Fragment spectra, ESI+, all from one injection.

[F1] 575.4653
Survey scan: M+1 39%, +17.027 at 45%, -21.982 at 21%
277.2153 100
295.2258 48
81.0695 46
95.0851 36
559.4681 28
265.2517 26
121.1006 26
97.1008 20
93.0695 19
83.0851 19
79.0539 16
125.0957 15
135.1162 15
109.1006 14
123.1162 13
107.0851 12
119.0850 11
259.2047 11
Best ion formula, uncertain: C36H63O5+. Retention 1.7 min. Collision energy 35.
Peaks:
- 295.2258: C18H31O3+
- 277.2153: C18H29O2+
- 265.2517: C18H33O+
- 259.2047: C18H27O+
- 135.1162: C10H15+
- 125.0957: C8H13O+
- 123.1162: C9H15+
- 121.1006: C9H13+
- 119.0850: C9H11+
- 109.1006: C8H13+
- 107.0851: C8H11+
- 97.1008: C7H13+
- 95.0851: C7H11+
- 93.0695: C7H9+
- 83.0851: C6H11+
- 81.0695: C6H9+
- 79.0539: C6H7+

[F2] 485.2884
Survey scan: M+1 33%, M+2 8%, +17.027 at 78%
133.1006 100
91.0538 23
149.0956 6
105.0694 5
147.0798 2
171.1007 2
[M+H]+ of C29H40O6; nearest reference CCCc1ccc(C2OC(C(O)CO)C3OC(c4ccc(CCC)cc4)OC(CCC)C3O2)cc1, or a close isomer. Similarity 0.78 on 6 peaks. Retention 1.8 min. Collision energy 35.
Peaks:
- 149.0956: C10H13O+
- 147.0798: C10H11O+
- 133.1006: C10H13+
- 105.0694: C8H9+
- 91.0538: C7H7+

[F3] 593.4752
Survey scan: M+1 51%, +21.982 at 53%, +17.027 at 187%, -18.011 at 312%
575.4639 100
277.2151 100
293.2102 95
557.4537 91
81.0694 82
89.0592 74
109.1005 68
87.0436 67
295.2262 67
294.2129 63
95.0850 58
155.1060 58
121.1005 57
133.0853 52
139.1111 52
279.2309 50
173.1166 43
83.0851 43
The ion is C36H65O6+. Retention 1.8 min. Collision energy 35.
Peaks:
- 575.4639: C36H63O5+ (H2O lost)
- 557.4537: C36H61O4+ (2 H2O lost)
- 295.2262: C18H31O3+
- 293.2102: C18H29O3+
- 279.2309: C18H31O2+
- 277.2151: C18H29O2+
- 173.1166: C9H17O3+
- 155.1060: C9H15O2+
- 139.1111: C9H15O+
- 121.1005: C9H13+
- 109.1005: C8H13+
- 95.0850: C7H11+
- 87.0436: C4H7O2+
- 83.0851: C6H11+
- 81.0694: C6H9+

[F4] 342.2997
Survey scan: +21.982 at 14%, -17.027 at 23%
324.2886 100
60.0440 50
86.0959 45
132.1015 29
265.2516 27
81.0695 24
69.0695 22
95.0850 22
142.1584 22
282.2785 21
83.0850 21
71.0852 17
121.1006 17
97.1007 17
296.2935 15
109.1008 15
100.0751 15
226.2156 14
C20H40NO3+; most likely C20H39NO3 as [M+H]+. No structure assigned. Retention 1.8 min. Collision energy 35.
Peaks:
- 324.2886: C20H38NO2+ (H2O lost)
- 296.2935: C19H38NO+ (CH2O2 lost)
- 282.2785: C18H36NO+ (C2H4O2 lost)
- 265.2516: C18H33O+ (C2H7NO2 lost)
- 226.2156: C14H28NO+
- 142.1584: C9H20N+
- 132.1015: C6H14NO2+
- 121.1006: C9H13+
- 109.1008: C8H13+
- 100.0751: C5H10NO+
- 97.1007: C7H13+
- 95.0850: C7H11+
- 86.0959: C5H12N+
- 83.0850: C6H11+
- 81.0695: C6H9+
- 71.0852: C5H11+
- 69.0695: C5H9+
- 60.0440: C2H6NO+

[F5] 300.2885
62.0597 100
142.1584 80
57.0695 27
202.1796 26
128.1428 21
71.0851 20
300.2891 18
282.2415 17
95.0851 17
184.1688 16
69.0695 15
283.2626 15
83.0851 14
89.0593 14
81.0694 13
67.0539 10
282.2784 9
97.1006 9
C18H38NO2+; most likely C18H37NO2 as [M+H]+. No structure assigned. Retention 1.8 min. Collision energy 35.
Peaks:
- 300.2891: C18H38NO2+ precursor
- 283.2626: C18H35O2+ (NH3 lost)
- 282.2784: C18H36NO+ (H2O lost)
- 202.1796: C11H24NO2+ (C7H14 lost)
- 184.1688: C11H22NO+
- 142.1584: C9H20N+
- 128.1428: C8H18N+
- 97.1006: C7H13+
- 95.0851: C7H11+
- 83.0851: C6H11+
- 81.0694: C6H9+
- 71.0851: C5H11+
- 69.0695: C5H9+
- 67.0539: C5H7+
- 62.0597: C2H8NO+
- 57.0695: C4H9+
Possible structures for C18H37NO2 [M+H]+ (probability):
- Palmitoylethanolamide, CCCCCCCCCCCCCCCC(=O)NCCO, p=0.14
- not listed, p=0.86

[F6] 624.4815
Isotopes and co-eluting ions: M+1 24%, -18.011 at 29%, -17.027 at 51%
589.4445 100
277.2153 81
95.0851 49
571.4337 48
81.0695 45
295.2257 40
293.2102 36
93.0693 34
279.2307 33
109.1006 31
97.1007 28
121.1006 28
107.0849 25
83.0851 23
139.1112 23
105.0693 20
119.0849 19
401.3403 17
The ion is C36H66NO7+. Retention 1.8 min. Collision energy 35.
Peaks:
- 589.4445: C36H61O6+ (H2O + NH3 lost)
- 571.4337: C36H59O5+ (2 H2O + NH3 lost)
- 401.3403: C27H45O2+
- 295.2257: C18H31O3+
- 293.2102: C18H29O3+
- 279.2307: C18H31O2+
- 277.2153: C18H29O2+
- 139.1112: C9H15O+
- 121.1006: C9H13+
- 119.0849: C9H11+
- 109.1006: C8H13+
- 107.0849: C8H11+
- 105.0693: C8H9+
- 97.1007: C7H13+
- 95.0851: C7H11+
- 93.0693: C7H9+
- 83.0851: C6H11+
- 81.0695: C6H9+

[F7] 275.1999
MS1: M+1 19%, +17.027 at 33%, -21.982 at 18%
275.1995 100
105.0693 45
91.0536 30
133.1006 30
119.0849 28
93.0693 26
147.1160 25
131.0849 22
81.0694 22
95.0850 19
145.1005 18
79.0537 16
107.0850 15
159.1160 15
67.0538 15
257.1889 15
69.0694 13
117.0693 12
The ion is C18H27O2+. Likely class: Fatty Acyls. Retention 1.8 min. Collision energy 35.
Peaks:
- 275.1995: C18H27O2+ precursor
- 257.1889: C18H25O+ (H2O lost)
- 159.1160: C12H15+
- 147.1160: C11H15+
- 145.1005: C11H13+
- 133.1006: C10H13+
- 131.0849: C10H11+
- 119.0849: C9H11+
- 117.0693: C9H9+
- 107.0850: C8H11+
- 105.0693: C8H9+
- 95.0850: C7H11+
- 93.0693: C7H9+
- 91.0536: C7H7+
- 81.0694: C6H9+
- 79.0537: C6H7+
- 69.0694: C5H9+
- 67.0538: C5H7+

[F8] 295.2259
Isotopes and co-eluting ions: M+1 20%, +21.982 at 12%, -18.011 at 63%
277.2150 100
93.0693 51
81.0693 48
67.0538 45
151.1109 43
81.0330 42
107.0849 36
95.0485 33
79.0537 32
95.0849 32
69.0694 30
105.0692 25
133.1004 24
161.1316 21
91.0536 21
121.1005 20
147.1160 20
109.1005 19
The ion is C18H31O3+. Likely class: Fatty Acyls. Retention 1.8 min. Collision energy 35.
Peaks:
- 277.2150: C18H29O2+ (H2O lost)
- 161.1316: C12H17+
- 151.1109: C10H15O+
- 147.1160: C11H15+
- 133.1004: C10H13+
- 121.1005: C9H13+
- 109.1005: C8H13+
- 107.0849: C8H11+
- 105.0692: C8H9+
- 95.0849: C7H11+
- 95.0485: C6H7O+
- 93.0693: C7H9+
- 91.0536: C7H7+
- 81.0693: C6H9+
- 81.0330: C5H5O+
- 79.0537: C6H7+
- 69.0694: C5H9+
- 67.0538: C5H7+

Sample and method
Source: Homo sapiens
Acquired on: Obitrap ID-X Tribrid
Study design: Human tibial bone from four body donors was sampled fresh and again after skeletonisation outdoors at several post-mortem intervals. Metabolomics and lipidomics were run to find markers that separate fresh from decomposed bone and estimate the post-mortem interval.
Decomposition stage: Skeletonised
Clinical group: deceased body donor
Material: tibial bone
Method: HILIC, positive ESI, metabolomics
Time: 872 days post-mortem
Dataset: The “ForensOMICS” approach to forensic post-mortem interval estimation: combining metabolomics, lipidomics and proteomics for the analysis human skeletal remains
